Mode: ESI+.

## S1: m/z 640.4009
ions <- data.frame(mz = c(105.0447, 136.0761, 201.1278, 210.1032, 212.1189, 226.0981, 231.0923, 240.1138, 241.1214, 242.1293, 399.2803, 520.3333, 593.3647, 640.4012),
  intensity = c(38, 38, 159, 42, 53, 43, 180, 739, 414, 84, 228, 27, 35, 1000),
  ann = c("C6H5N2+", "C8H10NO+", "C14H17O+", "C13H12N3+", "C13H14N3+", "C13H12N3O+", "C16H11N2+", "C14H14N3O+", "C14H15N3O+•", "C14H16N3O+", "C28H35N2+", NA, "C41H45N4+ (loss of CH5NO)", "C42H50N5O+ (precursor)"))
Assignment: Ion C42H50N5O+, likely [M+H]+ of C42H49N5O; structure open. Class: Naphthalenes. It comes off at 67.8 min.
Structure candidates for C42H49N5O [M+H]+, most likely first: 0.45 CCCCCCCCCCCCc1ccc(Nc2ccc3ccccc3c2N=Nc2cc(C)c(N=Nc3ccccc3)cc2OC)cc1 | 0.55 other

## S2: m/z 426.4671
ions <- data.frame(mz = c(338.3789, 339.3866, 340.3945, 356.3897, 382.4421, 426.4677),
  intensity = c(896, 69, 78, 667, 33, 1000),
  ann = c("C23H48N+ (loss of C5H12O)", NA, "C23H50N+ (loss of C5H10O)", "C23H50NO+ (loss of C5H10)", NA, "C28H60NO+ (precursor)"))
Assignment: Ion formula C28H60NO+; adduct and structure open. Class: Organonitrogen compounds. It comes off at 68.2 min.

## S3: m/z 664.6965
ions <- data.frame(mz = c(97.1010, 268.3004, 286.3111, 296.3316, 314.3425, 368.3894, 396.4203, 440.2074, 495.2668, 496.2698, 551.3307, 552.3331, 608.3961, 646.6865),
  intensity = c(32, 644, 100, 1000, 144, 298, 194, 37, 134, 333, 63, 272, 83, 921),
  ann = c(NA, "C18H38N+", "C18H40NO+", "C20H42N+", "C20H44NO+", "C24H50NO+", "C26H54NO+", NA, NA, NA, NA, NA, NA, "C44H88NO+ (loss of H2O)"))
Assignment: Ion C44H90NO2+, likely [M+H]+ of C44H89NO2; structure open. It comes off at 68.4 min.
Structure candidates for C44H89NO2 [M+H]+, most likely first: 0.06 CCCCCCCCCCCCCCCCCCCCCCCC(=O)NC(C)C(O)CCCCCCCCCCCCCCCCC (in silico) | 0.06 N-[(2S,3R)-3-hydroxyoctadecan-2-yl]hexacosanamide, CCCCCCCCCCCCCCCCCCCCCCCCCC(=O)NC(C)C(O)CCCCCCCCCCCCCCC | 0.03 CCCCCCCCCCCCCCCCCCCCCCCC(=O)NC(CCC)C(O)CCCCCCCCCCCCCCC (in silico) | 0.03 CCCCCCCCCCCCCCCCCCCCCCCC(=O)NC(CO)CCCCCCCCCCCCCCCCCC (in silico) | 0.82 other

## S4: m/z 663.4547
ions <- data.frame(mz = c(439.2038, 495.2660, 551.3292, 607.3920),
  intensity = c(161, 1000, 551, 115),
  ann = c("C26H32O4P+", "C30H40O4P+", "C34H48O4P+", "C38H56O4P+ (loss of C4H8)"))
Assignment: Neutral formula C42H63O4P ([M+H]+); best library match Tris(2,4-di-tert-butylphenyl)phosphate, SMILES CC(C)(C)c1ccc(OP(=O)(Oc2ccc(C(C)(C)C)cc2C(C)(C)C)Oc2ccc(C(C)(C)C)cc2C(C)(C)C)c(C(C)(C)C)c1. Compound class: Organic acids and derivatives > Organic phosphoric acids and derivatives. It comes off at 68.5 min.

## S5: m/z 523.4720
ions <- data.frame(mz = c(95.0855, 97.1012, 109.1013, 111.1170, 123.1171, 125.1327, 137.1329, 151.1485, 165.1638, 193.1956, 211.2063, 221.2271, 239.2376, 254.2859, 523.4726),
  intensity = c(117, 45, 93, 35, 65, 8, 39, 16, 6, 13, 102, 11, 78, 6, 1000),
  ann = c("C7H11+", "C7H13+", "C8H13+", "C8H15+", "C9H15+", "C9H17+", "C10H17+", "C11H19+", "C12H21+", "C14H25+", "C14H27O+", "C16H29+", "C16H31O+", NA, "C33H63O4+ (precursor)"))
Assignment: Ion formula C33H63O4+; adduct and structure open. Class: Glycerolipids. It comes off at 69.6 min.

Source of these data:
Organism: Homo sapiens
MS platform: LTQ Orbitrap Velos
Treatment: MERS-CoV delta16 mutant infection
Time: 24 hours
Material: Calu-3 2B4 cells
Method: lipidomics, positive mode
Dataset: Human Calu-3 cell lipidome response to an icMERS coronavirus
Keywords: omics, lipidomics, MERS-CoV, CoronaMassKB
